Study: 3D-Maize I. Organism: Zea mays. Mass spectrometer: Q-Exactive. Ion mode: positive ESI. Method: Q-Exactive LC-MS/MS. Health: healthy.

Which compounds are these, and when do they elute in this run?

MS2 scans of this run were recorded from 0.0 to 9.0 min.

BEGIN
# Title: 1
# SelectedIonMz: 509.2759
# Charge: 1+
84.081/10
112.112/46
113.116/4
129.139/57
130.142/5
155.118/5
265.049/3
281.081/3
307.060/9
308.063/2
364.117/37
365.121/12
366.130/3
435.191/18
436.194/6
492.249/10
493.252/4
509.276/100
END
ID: C28H37N4O5+; most likely C28H36N4O5 as [M+H]+. No structure assigned. Retention 1.1 min.
Assigned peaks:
- 509.276 precursor
- 492.249 C28H34N3O5+
- 435.191 C25H27N2O5+
- 364.117 C19H16N4O4+•
- 307.060 C16H9N3O4+•
- 281.081 C17H13O4+
- 265.049 C16H9O4+
- 155.118 C8H15N2O+
- 129.139 C7H17N2+
- 112.112 C7H14N+
- 84.081 C5H10N+

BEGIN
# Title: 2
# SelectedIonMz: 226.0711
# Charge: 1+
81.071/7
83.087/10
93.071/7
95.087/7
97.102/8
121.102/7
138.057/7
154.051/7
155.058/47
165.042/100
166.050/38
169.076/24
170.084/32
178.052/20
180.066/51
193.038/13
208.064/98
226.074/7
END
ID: C10H12NO5+; most likely C10H11NO5 as [M+H]+. No structure assigned. Retention 0.2 min.
Assigned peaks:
- 226.074 precursor
- 193.038 C9H7NO4+•
- 180.066 C9H10NO3+
- 166.050 C8H8NO3+
- 165.042 C8H7NO3+•
- 155.058 C7H9NO3+•
- 95.087 C7H11+
- 93.071 C7H9+
- 81.071 C6H9+
Structure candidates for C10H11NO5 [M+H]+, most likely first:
- HM2BOA, COc1ccc2c(c1OC)OC(O)C(=O)N2 0.24
- 4-hydroxy-7,8-dimethoxy-1,4-benzoxazin-3-one, COc1ccc2c(c1OC)OCC(=O)N2O 0.06
- COc1cc(O)c(NC(=O)C=O)c(OC)c1 (in silico) 0.05
- other 0.65

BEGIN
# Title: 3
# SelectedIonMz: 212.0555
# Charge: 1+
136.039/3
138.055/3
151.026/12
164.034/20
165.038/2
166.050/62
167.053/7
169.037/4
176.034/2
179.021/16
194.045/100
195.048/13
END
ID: Composition C9H10NO5+; not identified further. Likely class: Benzoxazines. Retention 1.1 min.
Assigned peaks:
- 194.045 C9H8NO4+
- 179.021 C8H5NO4+•
- 166.050 C8H8NO3+
- 164.034 C8H6NO3+
- 151.026 C7H5NO3+•

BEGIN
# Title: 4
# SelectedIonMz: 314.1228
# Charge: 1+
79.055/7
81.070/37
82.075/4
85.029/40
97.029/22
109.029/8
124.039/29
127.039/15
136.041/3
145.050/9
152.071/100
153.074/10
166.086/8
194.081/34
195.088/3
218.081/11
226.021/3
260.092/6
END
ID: C14H20NO7+; most likely C14H19NO7 as [M+H]+. No structure assigned. Retention 1.1 min.
Assigned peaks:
- 260.092 C14H14NO4+
- 218.081 C12H12NO3+
- 194.081 C10H12NO3+
- 166.086 C9H12NO2+
- 152.071 C8H10NO2+
- 145.050 C6H9O4+
- 127.039 C6H7O3+
- 124.039 C6H6NO2+
- 109.029 C6H5O2+
- 97.029 C5H5O2+
- 85.029 C4H5O2+
- 81.070 C6H9+
- 79.055 C6H7+
Structure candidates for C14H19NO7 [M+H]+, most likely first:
- O=C1C2CC=CCC2C(=O)N1C1OC(CO)C(O)C(O)C1O (in silico) 0.20
- other 0.80

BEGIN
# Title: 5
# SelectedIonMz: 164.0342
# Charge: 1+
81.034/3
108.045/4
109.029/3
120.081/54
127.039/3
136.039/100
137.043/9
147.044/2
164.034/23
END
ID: Composition C8H6NO3+; not identified further. Possibly formed in the source. Retention 0.8 min.
Assigned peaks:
- 164.034 precursor
- 136.039 C7H6NO2+

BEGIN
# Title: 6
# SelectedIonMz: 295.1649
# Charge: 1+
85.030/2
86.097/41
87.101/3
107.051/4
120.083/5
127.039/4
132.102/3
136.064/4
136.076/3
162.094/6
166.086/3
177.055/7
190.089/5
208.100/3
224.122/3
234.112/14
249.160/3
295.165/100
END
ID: Composition C15H23N2O4+; not identified further. Retention 0.8 min.
Assigned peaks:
- 295.165 precursor
- 249.160 C14H21N2O2+
- 234.112 C13H16NO3+
- 177.055 C10H9O3+
- 166.086 C9H12NO2+
- 136.076 C8H10NO+
- 132.102 C6H14NO2+
- 127.039 C6H7O3+
- 86.097 C5H12N+
Structure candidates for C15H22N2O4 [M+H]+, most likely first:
- COc1cc(C=CC(=O)NCCC[N+](C)(C)[O-])ccc1O (in silico) 0.10
- other 0.90

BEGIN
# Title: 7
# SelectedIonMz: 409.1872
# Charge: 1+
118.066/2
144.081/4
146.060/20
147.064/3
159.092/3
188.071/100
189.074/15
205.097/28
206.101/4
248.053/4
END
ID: Composition C22H25N4O4+; not identified further. Retention 1.1 min.
Assigned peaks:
- 205.097 C11H13N2O2+
- 188.071 C11H10NO2+
- 146.060 C9H8NO+
- 144.081 C10H10N+
Structure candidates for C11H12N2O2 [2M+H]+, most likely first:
- Tryptophan, NC(Cc1c[nH]c2ccccc12)C(=O)O 0.30
- other 0.70

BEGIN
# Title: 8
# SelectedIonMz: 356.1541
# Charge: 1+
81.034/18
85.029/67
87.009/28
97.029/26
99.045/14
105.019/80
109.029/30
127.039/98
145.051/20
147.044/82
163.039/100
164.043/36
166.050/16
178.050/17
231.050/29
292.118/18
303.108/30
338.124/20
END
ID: C13H26NO10+; most likely C13H22O10 as [M+NH4]+. No structure assigned. Retention 1.0 min.
Assigned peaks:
- 303.108 C13H19O8+
- 178.050 C9H8NO3+
- 166.050 C8H8NO3+
- 163.039 C9H7O3+
- 147.044 C9H7O2+
- 127.039 C6H7O3+
- 109.029 C6H5O2+
- 105.019 C3H5O4+
- 99.045 C5H7O2+
- 97.029 C5H5O2+
- 85.029 C4H5O2+
- 81.034 C5H5O+

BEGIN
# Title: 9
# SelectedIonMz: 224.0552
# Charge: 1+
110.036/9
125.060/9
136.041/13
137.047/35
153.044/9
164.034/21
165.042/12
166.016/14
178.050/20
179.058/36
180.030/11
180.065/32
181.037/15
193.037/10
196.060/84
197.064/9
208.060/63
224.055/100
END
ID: Composition C10H10NO5+; not identified further. Retention 1.1 min.
Assigned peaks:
- 224.055 precursor
- 196.060 C9H10NO4+
- 193.037 C9H7NO4+•
- 181.037 C8H7NO4+•
- 180.065 C9H10NO3+
- 180.030 C8H6NO4+
- 179.058 C9H9NO3+•
- 178.050 C9H8NO3+
- 165.042 C8H7NO3+•
- 164.034 C8H6NO3+
- 137.047 C7H7NO2+•
- 125.060 C7H9O2+
- 110.036 C6H6O2+•

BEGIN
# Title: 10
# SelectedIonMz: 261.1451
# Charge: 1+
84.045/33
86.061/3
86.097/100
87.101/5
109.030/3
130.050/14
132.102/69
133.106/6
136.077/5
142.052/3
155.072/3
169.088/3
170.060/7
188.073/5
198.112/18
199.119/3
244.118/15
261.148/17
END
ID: gamma-Glutamylleucine, C11H20N2O5, [M+H]+, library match (level 2). SMILES N(C(=O)CCC(N)C(=O)O)C(CC(C)C)C(=O)O Regioisomers cannot be ruled out by MS2. Class: Organic acids and derivatives / Carboxylic acids and derivatives. Retention 1.2 min.
Assigned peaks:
- 261.148 precursor
- 244.118 C11H18NO5+
- 198.112 C10H16NO3+
- 132.102 C6H14NO2+
- 130.050 C5H8NO3+
- 86.097 C5H12N+
- 84.045 C4H6NO+

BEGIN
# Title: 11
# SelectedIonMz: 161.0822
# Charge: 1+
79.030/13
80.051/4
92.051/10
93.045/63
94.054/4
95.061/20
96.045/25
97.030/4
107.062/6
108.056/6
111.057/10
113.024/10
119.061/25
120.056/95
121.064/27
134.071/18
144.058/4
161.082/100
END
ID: Composition C8H9N4+; not identified further. Retention 0.5 min.
Assigned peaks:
- 161.082 precursor
- 134.071 C7H8N3+
- 121.064 C6H7N3+•
- 120.056 C6H6N3+
- 119.061 C7H7N2+
- 108.056 C5H6N3+
- 95.061 C5H7N2+
- 93.045 C5H5N2+
- 79.030 C4H3N2+

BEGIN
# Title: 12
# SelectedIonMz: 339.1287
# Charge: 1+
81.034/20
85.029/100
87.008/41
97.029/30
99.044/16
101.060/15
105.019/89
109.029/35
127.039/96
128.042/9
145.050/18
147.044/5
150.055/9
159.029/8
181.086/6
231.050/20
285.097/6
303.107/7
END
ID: C13H23O10+; most likely C13H22O10 as [M+H]+. No structure assigned. Retention 0.8 min.
Assigned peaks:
- 303.107 C13H19O8+
- 285.097 C13H17O7+
- 181.086 C10H13O3+
- 159.029 C6H7O5+
- 147.044 C9H7O2+
- 145.050 C6H9O4+
- 127.039 C6H7O3+
- 109.029 C6H5O2+
- 105.019 C3H5O4+
- 101.060 C5H9O2+
- 99.044 C5H7O2+
- 97.029 C5H5O2+
- 87.008 C3H3O3+
- 85.029 C4H5O2+
- 81.034 C5H5O+

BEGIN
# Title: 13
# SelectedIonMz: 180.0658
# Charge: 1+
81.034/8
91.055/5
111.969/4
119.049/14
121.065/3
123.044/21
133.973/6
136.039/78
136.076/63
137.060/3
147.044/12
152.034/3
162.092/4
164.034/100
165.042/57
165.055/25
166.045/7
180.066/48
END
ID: C9H10NO3+; most likely C9H9NO3 as [M+H]+. No structure assigned. Retention 0.5 min.
Assigned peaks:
- 180.066 precursor
- 165.042 C8H7NO3+•
- 164.034 C8H6NO3+
- 136.076 C8H10NO+
- 136.039 C7H6NO2+
- 123.044 C7H7O2+
- 119.049 C8H7O+
- 91.055 C7H7+
- 81.034 C5H5O+
Structure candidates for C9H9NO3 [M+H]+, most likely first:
- Hippuric acid, O=C(O)CNC(=O)c1ccccc1 0.14
- other 0.86

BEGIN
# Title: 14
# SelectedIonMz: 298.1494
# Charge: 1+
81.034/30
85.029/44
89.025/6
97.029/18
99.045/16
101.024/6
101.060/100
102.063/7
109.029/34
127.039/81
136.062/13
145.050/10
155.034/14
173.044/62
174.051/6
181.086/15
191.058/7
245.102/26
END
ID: C11H24NO8+; most likely C11H20O8 as [M+NH4]+. No structure assigned. Retention 0.8 min.
Assigned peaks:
- 245.102 C11H17O6+
- 181.086 C10H13O3+
- 155.034 C7H7O4+
- 145.050 C6H9O4+
- 127.039 C6H7O3+
- 109.029 C6H5O2+
- 101.060 C5H9O2+
- 101.024 C4H5O3+
- 99.045 C5H7O2+
- 97.029 C5H5O2+
- 85.029 C4H5O2+
- 81.034 C5H5O+

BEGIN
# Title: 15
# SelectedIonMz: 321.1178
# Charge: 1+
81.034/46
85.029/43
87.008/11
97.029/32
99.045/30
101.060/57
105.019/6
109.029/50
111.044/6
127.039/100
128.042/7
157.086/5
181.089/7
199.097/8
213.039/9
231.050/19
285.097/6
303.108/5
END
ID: C13H21O9+; most likely C13H20O9 as [M+H]+. No structure assigned. Retention 0.8 min.
Assigned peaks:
- 303.108 C13H19O8+
- 285.097 C13H17O7+
- 231.050 C9H11O7+
- 199.097 C10H15O4+
- 157.086 C8H13O3+
- 127.039 C6H7O3+
- 111.044 C6H7O2+
- 109.029 C6H5O2+
- 105.019 C3H5O4+
- 101.060 C5H9O2+
- 99.045 C5H7O2+
- 97.029 C5H5O2+
- 87.008 C3H3O3+
- 85.029 C4H5O2+
- 81.034 C5H5O+

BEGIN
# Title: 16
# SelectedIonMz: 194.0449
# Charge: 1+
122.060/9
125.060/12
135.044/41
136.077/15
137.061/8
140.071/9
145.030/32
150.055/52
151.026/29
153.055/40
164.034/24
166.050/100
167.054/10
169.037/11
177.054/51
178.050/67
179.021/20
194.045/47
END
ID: Composition C9H8NO4+; not identified further. Retention 0.7 min.
Assigned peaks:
- 194.045 precursor
- 179.021 C8H5NO4+•
- 169.037 C7H7NO4+•
- 166.050 C8H8NO3+
- 164.034 C8H6NO3+
- 151.026 C7H5NO3+•
- 150.055 C8H8NO2+
- 135.044 C8H7O2+
- 122.060 C7H8NO+
Structure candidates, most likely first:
- DIMBOA, COc1ccc2c(c1)OC(O)C(=O)N2O as [M+H-H2O]+ 0.30
- 6-hydroxy-5-methoxyisatin, COc1cc2c(cc1O)NC(=O)C2=O as [M+H]+ 0.06
- 5-hydroxy-6-methoxy-1H-indole-2,3-dione, COc1cc2c(cc1O)C(=O)C(=O)N2 as [M+H]+ (in silico) 0.03
- other 0.61

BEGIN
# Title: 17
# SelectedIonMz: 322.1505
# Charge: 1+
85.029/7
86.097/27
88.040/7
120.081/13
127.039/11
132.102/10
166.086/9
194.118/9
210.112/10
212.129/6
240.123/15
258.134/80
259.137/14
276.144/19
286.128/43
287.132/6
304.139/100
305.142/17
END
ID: C13H24NO8+; most likely C13H23NO8 as [M+H]+. No structure assigned. Likely class: Carboxylic acids and derivatives. Retention 0.6 min.
Assigned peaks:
- 304.139 C13H22NO7+
- 286.128 C13H20NO6+
- 276.144 C12H22NO6+
- 258.134 C12H20NO5+
- 240.123 C12H18NO4+
- 212.129 C11H18NO3+
- 210.112 C11H16NO3+
- 194.118 C11H16NO2+
- 166.086 C9H12NO2+
- 132.102 C6H14NO2+
- 127.039 C6H7O3+
- 120.081 C8H10N+
- 88.040 C3H6NO2+
- 86.097 C5H12N+
- 85.029 C4H5O2+

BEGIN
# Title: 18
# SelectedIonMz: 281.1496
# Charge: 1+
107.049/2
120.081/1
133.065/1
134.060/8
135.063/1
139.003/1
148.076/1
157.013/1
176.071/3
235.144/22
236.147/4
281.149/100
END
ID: Tentative composition C14H21N2O4+. Likely class: Carboxylic acids and derivatives. Retention 0.6 min.
Assigned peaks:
- 281.149 precursor
- 235.144 C13H19N2O2+
- 176.071 C10H10NO2+
- 134.060 C8H8NO+
- 133.065 C9H9O+
- 107.049 C7H7O+
Structure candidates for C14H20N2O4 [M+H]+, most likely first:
- CCC(C)C(N=Cc1c(CO)cnc(C)c1O)C(=O)O 0.17
- Val-Tyr, CC(C)C(N)C(=O)NC(Cc1ccc(O)cc1)C(=O)O 0.03
- other 0.80

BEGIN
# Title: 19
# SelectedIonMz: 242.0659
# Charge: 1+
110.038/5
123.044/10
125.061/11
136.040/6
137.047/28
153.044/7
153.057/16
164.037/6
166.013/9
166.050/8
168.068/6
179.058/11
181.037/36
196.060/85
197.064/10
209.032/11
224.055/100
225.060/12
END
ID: C10H12NO6+; most likely C10H11NO6 as [M+H]+. No structure assigned. Retention 1.0 min.
Assigned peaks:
- 224.055 C10H10NO5+
- 209.032 C9H7NO5+•
- 196.060 C9H10NO4+
- 181.037 C8H7NO4+•
- 179.058 C9H9NO3+•
- 166.050 C8H8NO3+
- 166.013 C7H4NO4+
- 137.047 C7H7NO2+•
- 136.040 C7H6NO2+
- 123.044 C7H7O2+
Structure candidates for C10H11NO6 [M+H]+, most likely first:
- 2,4-Dihydroxy-7,8-dimethoxy-2H-1,4-benzoxazin-3(4H)-one, COc1ccc2c(c1OC)OC(O)C(=O)N2O 0.15
- 2,4-Dihydroxy-6,7-dimethoxy-2H-1,4-benzoxazin-3(4H)-one, COc1cc2c(cc1OC)N(O)C(=O)C(O)O2 0.08
- COc1cc(CC(=O)O)c([N+](=O)[O-])cc1OC 0.04
- other 0.73

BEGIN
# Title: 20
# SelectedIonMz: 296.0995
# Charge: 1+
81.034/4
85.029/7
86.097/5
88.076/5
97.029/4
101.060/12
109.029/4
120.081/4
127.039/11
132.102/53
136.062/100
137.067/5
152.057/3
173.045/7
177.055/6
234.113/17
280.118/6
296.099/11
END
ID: C11H14N5O5+; most likely C11H13N5O5 as [M+H]+. No structure assigned. Likely class: Purine nucleosides. Retention 0.6 min.
Assigned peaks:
- 296.099 precursor
- 173.045 C7H9O5+
- 136.062 C5H6N5+
- 127.039 C6H7O3+
- 120.081 C8H10N+
- 101.060 C5H9O2+
- 97.029 C5H5O2+
- 88.076 C4H10NO+
- 85.029 C4H5O2+
